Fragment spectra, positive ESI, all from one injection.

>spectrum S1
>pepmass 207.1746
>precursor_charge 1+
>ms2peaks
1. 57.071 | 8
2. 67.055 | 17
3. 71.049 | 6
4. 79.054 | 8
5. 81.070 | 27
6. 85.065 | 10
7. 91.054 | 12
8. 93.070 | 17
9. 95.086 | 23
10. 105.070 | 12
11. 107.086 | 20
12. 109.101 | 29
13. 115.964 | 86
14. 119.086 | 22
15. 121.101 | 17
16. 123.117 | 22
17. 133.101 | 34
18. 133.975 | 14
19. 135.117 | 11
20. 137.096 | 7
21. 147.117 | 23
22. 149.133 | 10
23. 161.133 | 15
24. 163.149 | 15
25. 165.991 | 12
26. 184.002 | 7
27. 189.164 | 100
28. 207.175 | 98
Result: The ion is C14H23O+. RT = 9.9 min.
Peak assignments: 207.175: precursor | 189.164: C14H21+ (H2O lost) | 163.149: C12H19+ (C2H4O lost) | 161.133: C12H17+ (C2H6O lost) | 149.133: C11H17+ (C3H6O lost) | 147.117: C11H15+ (C3H8O lost) | 137.096: C9H13O+ (C5H10 lost) | 135.117: C10H15+ (C4H8O lost) | 133.101: C10H13+ (C4H10O lost) | 123.117: C9H15+ (C5H8O lost) | 119.086: C9H11+ (C5H12O lost) | 109.101: C8H13+ (C6H10O lost) | 107.086: C8H11+ | 105.070: C8H9+ | 95.086: C7H11+ | 93.070: C7H9+ | 91.054: C7H7+ | 85.065: C5H9O+ | 81.070: C6H9+ | 79.054: C6H7+ | 71.049: C4H7O+ | 67.055: C5H7+ | 57.071: C4H9+

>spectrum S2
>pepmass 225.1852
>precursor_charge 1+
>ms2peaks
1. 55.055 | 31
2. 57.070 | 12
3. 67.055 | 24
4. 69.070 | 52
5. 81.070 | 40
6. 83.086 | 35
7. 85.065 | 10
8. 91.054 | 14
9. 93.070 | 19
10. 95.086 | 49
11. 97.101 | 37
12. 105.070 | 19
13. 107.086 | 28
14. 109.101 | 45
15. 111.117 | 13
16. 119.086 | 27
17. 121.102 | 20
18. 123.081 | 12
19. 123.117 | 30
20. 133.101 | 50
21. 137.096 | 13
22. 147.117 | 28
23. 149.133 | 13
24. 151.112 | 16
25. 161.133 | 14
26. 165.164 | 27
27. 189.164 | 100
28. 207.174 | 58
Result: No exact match. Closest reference: 12-Hydroxy lauric acid, O=C(O)CCCCCCCCCCCO ([M+H-H2O]+ 199.1693), shifted by +26.0157 (+C2H2). Ion formula C14H25O2+. Most simply C2H2 more (two carbons and a double bond), position undetermined. The scaffold is a hypothesis. RT = 9.9 min.
Peak assignments: 207.174: C14H23O+ (H2O lost) | 189.164: C14H21+ (2 H2O lost) | 165.164: C12H21+ (C2H4O2 lost) | 161.133: C12H17+ (C2H8O2 lost) | 151.112: C10H15O+ (C4H10O lost) | 149.133: C11H17+ (C3H8O2 lost) | 147.117: C11H15+ (C3H10O2 lost) | 137.096: C9H13O+ (C5H12O lost) | 123.117: C9H15+ | 123.081: C8H11O+ | 119.086: C9H11+ | 111.117: C8H15+ | 109.101: C8H13+ | 107.086: C8H11+ | 105.070: C8H9+ | 97.101: C7H13+ | 95.086: C7H11+ | 93.070: C7H9+ | 85.065: C5H9O+ | 83.086: C6H11+ | 81.070: C6H9+ | 69.070: C5H9+ | 67.055: C5H7+ | 57.070: C4H9+ | 55.055: C4H7+

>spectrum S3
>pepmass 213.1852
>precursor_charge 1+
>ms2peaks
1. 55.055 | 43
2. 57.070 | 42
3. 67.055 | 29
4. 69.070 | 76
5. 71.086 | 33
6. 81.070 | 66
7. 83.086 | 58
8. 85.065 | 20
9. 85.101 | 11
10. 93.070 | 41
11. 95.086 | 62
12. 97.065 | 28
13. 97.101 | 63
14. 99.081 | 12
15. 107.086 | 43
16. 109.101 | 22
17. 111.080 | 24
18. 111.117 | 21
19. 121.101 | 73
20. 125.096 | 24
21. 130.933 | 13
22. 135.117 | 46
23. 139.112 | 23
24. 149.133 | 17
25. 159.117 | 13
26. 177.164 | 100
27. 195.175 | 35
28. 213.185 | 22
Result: The ion is C13H25O2+. RT = 10.1 min.
Ranked candidates: 13-Hydroxytridecanoic acid, O=C(O)CCCCCCCCCCCCO as [M+H-H2O]+ 4% | delta-Tridecalactone, CCCCCCCCC1CCCC(=O)O1 as [M+H]+ 4% | 8-hydroxytridecanoic acid, CCCCCC(O)CCCCCCC(=O)O as [M+H-H2O]+ 3% | not listed 89%
Peak assignments: 213.185: precursor | 195.175: C13H23O+ (H2O lost) | 177.164: C13H21+ (2 H2O lost) | 149.133: C11H17+ (C2H8O2 lost) | 139.112: C9H15O+ (C4H10O lost) | 135.117: C10H15+ (C3H10O2 lost) | 125.096: C8H13O+ (C5H12O lost) | 111.117: C8H15+ | 111.080: C7H11O+ | 109.101: C8H13+ | 107.086: C8H11+ | 99.081: C6H11O+ | 97.101: C7H13+ | 97.065: C6H9O+ | 95.086: C7H11+ | 93.070: C7H9+ | 85.101: C6H13+ | 85.065: C5H9O+ | 83.086: C6H11+ | 81.070: C6H9+ | 71.086: C5H11+ | 69.070: C5H9+ | 67.055: C5H7+ | 57.070: C4H9+ | 55.055: C4H7+

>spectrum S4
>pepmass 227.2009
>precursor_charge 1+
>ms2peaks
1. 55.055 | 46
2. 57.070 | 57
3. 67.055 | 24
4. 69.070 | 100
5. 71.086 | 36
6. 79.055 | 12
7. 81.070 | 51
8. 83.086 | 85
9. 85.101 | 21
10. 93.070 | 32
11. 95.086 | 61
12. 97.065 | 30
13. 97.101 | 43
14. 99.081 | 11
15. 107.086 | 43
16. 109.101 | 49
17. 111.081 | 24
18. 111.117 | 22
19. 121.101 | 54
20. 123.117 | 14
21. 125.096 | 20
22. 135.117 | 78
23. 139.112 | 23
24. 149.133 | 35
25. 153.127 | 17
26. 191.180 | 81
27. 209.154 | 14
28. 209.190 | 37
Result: The ion is C14H27O2+. RT = 10.2 min.
Peak assignments: 209.190: C14H25O+ (H2O lost) | 191.180: C14H23+ (2 H2O lost) | 153.127: C10H17O+ (C4H10O lost) | 149.133: C11H17+ (C3H10O2 lost) | 139.112: C9H15O+ (C5H12O lost) | 125.096: C8H13O+ | 123.117: C9H15+ | 111.117: C8H15+ | 111.081: C7H11O+ | 109.101: C8H13+ | 107.086: C8H11+ | 99.081: C6H11O+ | 97.101: C7H13+ | 97.065: C6H9O+ | 95.086: C7H11+ | 93.070: C7H9+ | 85.101: C6H13+ | 83.086: C6H11+ | 81.070: C6H9+ | 79.055: C6H7+ | 71.086: C5H11+ | 69.070: C5H9+ | 67.055: C5H7+ | 57.070: C4H9+ | 55.055: C4H7+

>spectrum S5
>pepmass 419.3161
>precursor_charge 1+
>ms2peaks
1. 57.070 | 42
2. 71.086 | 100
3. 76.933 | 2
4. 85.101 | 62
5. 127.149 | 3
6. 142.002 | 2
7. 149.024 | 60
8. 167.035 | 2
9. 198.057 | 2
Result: Best formula C26H42O4 as [M+H]+; not identified further. RT = 10.2 min.
Peak assignments: 149.024: C8H5O3+ | 85.101: C6H13+ | 71.086: C5H11+ | 57.070: C4H9+

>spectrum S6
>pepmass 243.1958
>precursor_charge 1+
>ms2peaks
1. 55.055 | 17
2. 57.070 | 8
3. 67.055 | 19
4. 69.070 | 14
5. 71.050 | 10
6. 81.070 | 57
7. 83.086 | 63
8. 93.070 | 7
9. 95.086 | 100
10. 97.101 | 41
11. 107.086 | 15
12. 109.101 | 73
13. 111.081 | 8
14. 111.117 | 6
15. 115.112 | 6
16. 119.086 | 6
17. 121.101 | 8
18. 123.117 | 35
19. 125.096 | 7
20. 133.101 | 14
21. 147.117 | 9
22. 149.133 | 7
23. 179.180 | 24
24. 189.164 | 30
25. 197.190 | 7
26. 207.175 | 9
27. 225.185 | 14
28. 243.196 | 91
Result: Level 3: related to FA 18:2;O, with -C4H6 (-54.0470 Da). So [M+H]+ of C14H26O3. Treat the relationship as a lead only. RT = 10.3 min.
Peak assignments: 243.196: precursor | 225.185: C14H25O2+ (H2O lost) | 207.175: C14H23O+ (2 H2O lost) | 189.164: C14H21+ (3 H2O lost) | 149.133: C11H17+ (C3H10O3 lost) | 147.117: C11H15+ (C3H12O3 lost) | 133.101: C10H13+ | 125.096: C8H13O+ | 123.117: C9H15+ | 119.086: C9H11+ | 111.117: C8H15+ | 111.081: C7H11O+ | 109.101: C8H13+ | 107.086: C8H11+ | 97.101: C7H13+ | 95.086: C7H11+ | 93.070: C7H9+ | 83.086: C6H11+ | 81.070: C6H9+ | 71.050: C4H7O+ | 69.070: C5H9+ | 67.055: C5H7+ | 57.070: C4H9+ | 55.055: C4H7+

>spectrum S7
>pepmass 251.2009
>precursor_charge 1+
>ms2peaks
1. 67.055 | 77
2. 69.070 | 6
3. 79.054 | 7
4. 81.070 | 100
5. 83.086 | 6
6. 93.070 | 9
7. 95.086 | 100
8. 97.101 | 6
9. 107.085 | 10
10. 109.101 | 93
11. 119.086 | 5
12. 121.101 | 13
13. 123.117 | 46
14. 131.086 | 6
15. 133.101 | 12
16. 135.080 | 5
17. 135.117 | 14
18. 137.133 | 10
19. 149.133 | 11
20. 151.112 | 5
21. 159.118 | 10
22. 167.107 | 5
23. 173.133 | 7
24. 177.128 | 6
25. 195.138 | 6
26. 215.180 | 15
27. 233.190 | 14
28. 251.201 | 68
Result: The ion is C16H27O2+. RT = 10.3 min.
Peak assignments: 251.201: precursor | 233.190: C16H25O+ (H2O lost) | 215.180: C16H23+ (2 H2O lost) | 195.138: C12H19O2+ (C4H8 lost) | 177.128: C12H17O+ (C4H10O lost) | 173.133: C13H17+ (C3H10O2 lost) | 167.107: C10H15O2+ (C6H12 lost) | 151.112: C10H15O+ | 149.133: C11H17+ | 137.133: C10H17+ | 135.117: C10H15+ | 135.080: C9H11O+ | 133.101: C10H13+ | 131.086: C10H11+ | 123.117: C9H15+ | 119.086: C9H11+ | 109.101: C8H13+ | 107.085: C8H11+ | 97.101: C7H13+ | 95.086: C7H11+ | 93.070: C7H9+ | 83.086: C6H11+ | 81.070: C6H9+ | 79.054: C6H7+ | 69.070: C5H9+ | 67.055: C5H7+

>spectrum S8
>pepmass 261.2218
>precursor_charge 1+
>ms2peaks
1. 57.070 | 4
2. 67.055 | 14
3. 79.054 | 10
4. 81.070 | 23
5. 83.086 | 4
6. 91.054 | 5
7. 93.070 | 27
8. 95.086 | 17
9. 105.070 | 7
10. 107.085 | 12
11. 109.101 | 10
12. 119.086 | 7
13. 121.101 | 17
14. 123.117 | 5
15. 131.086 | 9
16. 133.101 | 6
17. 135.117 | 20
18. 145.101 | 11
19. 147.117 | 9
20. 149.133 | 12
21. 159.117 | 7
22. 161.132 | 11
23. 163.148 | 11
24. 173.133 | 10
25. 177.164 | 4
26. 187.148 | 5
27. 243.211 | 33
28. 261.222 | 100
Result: The ion is C18H29O+. RT = 10.4 min.
Peak assignments: 261.222: precursor | 243.211: C18H27+ (H2O lost) | 187.148: C14H19+ (C4H10O lost) | 177.164: C13H21+ (C5H8O lost) | 173.133: C13H17+ (C5H12O lost) | 163.148: C12H19+ (C6H10O lost) | 161.132: C12H17+ | 159.117: C12H15+ | 149.133: C11H17+ | 147.117: C11H15+ | 145.101: C11H13+ | 135.117: C10H15+ | 133.101: C10H13+ | 131.086: C10H11+ | 123.117: C9H15+ | 119.086: C9H11+ | 109.101: C8H13+ | 107.085: C8H11+ | 105.070: C8H9+ | 95.086: C7H11+ | 93.070: C7H9+ | 91.054: C7H7+ | 83.086: C6H11+ | 81.070: C6H9+ | 79.054: C6H7+ | 67.055: C5H7+ | 57.070: C4H9+

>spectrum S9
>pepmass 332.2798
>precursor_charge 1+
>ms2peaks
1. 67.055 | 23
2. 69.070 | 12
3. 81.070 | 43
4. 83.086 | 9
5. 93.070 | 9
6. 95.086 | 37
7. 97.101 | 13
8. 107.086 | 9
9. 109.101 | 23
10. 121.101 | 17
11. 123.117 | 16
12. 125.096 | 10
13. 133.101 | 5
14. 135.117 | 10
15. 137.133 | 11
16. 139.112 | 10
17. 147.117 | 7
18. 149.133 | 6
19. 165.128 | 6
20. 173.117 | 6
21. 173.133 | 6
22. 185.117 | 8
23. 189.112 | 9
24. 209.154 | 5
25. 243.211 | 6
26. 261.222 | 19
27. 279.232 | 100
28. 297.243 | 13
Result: Ion C18H38NO4+, likely [M+NH4]+ of C18H34O4; structure open. RT = 10.4 min.
Peak assignments: 297.243: C18H33O3+ (H2O + NH3 lost) | 279.232: C18H31O2+ (2 H2O + NH3 lost) | 261.222: C18H29O+ (H9NO3 lost) | 243.211: C18H27+ (H11NO4 lost) | 189.112: C9H17O4+ | 173.133: C13H17+ | 173.117: C9H17O3+ | 165.128: C11H17O+ | 149.133: C11H17+ | 147.117: C11H15+ | 139.112: C9H15O+ | 137.133: C10H17+ | 135.117: C10H15+ | 133.101: C10H13+ | 125.096: C8H13O+ | 123.117: C9H15+ | 109.101: C8H13+ | 107.086: C8H11+ | 97.101: C7H13+ | 95.086: C7H11+ | 93.070: C7H9+ | 83.086: C6H11+ | 81.070: C6H9+ | 69.070: C5H9+ | 67.055: C5H7+

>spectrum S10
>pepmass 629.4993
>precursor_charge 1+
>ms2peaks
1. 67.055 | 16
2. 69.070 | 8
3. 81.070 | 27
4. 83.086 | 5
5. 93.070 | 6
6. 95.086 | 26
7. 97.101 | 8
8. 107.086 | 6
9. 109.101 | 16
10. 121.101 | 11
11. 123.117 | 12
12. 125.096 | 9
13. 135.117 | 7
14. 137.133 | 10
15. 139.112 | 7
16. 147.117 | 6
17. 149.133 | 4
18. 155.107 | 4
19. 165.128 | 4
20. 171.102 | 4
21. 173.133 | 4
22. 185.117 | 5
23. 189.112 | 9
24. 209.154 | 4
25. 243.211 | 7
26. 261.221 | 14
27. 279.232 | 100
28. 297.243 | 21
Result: The ion is C36H69O8+. RT = 10.4 min.
Peak assignments: 297.243: C18H33O3+ | 279.232: C18H31O2+ | 261.221: C18H29O+ | 243.211: C18H27+ | 189.112: C9H17O4+ | 185.117: C10H17O3+ | 171.102: C9H15O3+ | 147.117: C11H15+ | 139.112: C9H15O+ | 137.133: C10H17+ | 135.117: C10H15+ | 125.096: C8H13O+ | 123.117: C9H15+ | 109.101: C8H13+ | 107.086: C8H11+ | 97.101: C7H13+ | 95.086: C7H11+ | 93.070: C7H9+ | 83.086: C6H11+ | 81.070: C6H9+ | 69.070: C5H9+ | 67.055: C5H7+

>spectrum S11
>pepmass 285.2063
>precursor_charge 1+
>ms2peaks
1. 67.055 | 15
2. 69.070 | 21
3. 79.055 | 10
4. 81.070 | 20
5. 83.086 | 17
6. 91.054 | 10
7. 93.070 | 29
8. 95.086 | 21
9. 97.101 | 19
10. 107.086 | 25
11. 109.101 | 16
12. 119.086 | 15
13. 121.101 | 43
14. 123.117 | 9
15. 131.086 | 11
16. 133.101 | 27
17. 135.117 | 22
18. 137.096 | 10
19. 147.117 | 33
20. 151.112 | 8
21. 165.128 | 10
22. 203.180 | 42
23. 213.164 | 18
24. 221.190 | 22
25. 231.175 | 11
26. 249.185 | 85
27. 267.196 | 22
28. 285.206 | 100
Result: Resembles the [M+H-H2O]+ spectrum of FA 18:2;O3 (m/z 311.2217); the precursor differs by -C2H2. That gives C16H29O4+. Treat the relationship as a lead only. RT = 10.5 min.
Peak assignments: 285.206: precursor | 267.196: C16H27O3+ (H2O lost) | 249.185: C16H25O2+ (2 H2O lost) | 231.175: C16H23O+ (3 H2O lost) | 213.164: C16H21+ (H8O4 lost) | 203.180: C15H23+ (CH6O4 lost) | 165.128: C11H17O+ | 151.112: C10H15O+ | 147.117: C11H15+ | 137.096: C9H13O+ | 135.117: C10H15+ | 133.101: C10H13+ | 131.086: C10H11+ | 123.117: C9H15+ | 119.086: C9H11+ | 109.101: C8H13+ | 107.086: C8H11+ | 97.101: C7H13+ | 95.086: C7H11+ | 93.070: C7H9+ | 91.054: C7H7+ | 83.086: C6H11+ | 81.070: C6H9+ | 79.055: C6H7+ | 69.070: C5H9+ | 67.055: C5H7+

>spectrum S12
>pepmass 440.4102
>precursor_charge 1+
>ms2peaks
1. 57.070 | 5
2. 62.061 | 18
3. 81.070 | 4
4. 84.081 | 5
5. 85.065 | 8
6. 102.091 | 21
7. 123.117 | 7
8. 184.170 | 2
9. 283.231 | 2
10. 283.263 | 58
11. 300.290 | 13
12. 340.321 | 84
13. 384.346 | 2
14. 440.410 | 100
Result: Ion C27H54NO3+, likely [M+H]+ of C27H53NO3; structure open. Likely class: Fatty Acyls. RT = 10.6 min.
Ranked candidates for C27H53NO3 [M+H]+: CCCCCCCCCCCCCCCC(=O)OCCN1C(C)(C)CC(O)CC1(C)C (in silico) 20% | not listed 80%
Peak assignments: 440.410: precursor | 340.321: C21H42NO2+ | 300.290: C18H38NO2+ | 283.263: C18H35O2+ | 123.117: C9H15+ | 102.091: C5H12NO+ | 85.065: C5H9O+ | 84.081: C5H10N+ | 81.070: C6H9+ | 62.061: C2H8NO+ | 57.070: C4H9+

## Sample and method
Acquired on: Q Exactive
Study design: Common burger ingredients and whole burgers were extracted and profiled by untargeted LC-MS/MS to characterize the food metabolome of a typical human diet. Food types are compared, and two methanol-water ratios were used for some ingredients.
Extract: methanol-water 4:1
Method: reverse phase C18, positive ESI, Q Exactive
Material: Lettuce
Title: Burger ingredients common human diet
Tags: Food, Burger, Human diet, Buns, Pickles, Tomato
